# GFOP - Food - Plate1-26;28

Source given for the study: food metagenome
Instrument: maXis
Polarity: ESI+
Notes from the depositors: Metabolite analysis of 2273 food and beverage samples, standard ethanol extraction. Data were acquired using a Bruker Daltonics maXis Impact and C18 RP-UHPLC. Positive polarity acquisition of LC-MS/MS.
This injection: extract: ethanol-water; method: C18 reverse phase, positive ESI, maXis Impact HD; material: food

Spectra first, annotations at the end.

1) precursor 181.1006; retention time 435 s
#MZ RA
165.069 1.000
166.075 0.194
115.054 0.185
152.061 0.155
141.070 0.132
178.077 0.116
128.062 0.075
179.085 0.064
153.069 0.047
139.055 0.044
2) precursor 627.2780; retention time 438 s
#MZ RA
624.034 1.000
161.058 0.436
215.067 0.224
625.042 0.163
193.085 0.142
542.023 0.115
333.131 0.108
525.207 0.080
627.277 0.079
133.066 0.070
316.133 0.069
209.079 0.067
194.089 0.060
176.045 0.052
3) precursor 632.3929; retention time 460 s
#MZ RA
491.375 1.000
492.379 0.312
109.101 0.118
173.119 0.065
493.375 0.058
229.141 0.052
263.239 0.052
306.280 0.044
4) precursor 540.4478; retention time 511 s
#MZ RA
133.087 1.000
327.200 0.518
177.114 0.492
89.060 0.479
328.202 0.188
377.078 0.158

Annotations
1 (181.1006): Ion formula probably C14H13+.
Peaks:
- 165.069: C13H9+ (loss of CH4)
- 153.069: C12H9+ (loss of C2H4)
- 152.061: C12H8+•
- 141.070: C11H9+ (loss of C3H4)
- 139.055: C11H7+ (loss of C3H6)
- 115.054: C9H7+ (loss of C5H6)
2 (627.2780): No confident match or formula.
3 (632.3929): Ion formula C32H59NO9P+; adduct and structure open. Class: Glycerophospholipids.
Peaks:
- 491.375: C30H51O5+ (loss of C2H8NO4P)
- 306.280: C20H36NO+
- 109.101: C8H13+
4 (540.4478): Ion formula C28H62NO8+; adduct and structure open. Class: Organooxygen compounds.
Peaks:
- 327.200: C14H31O8+
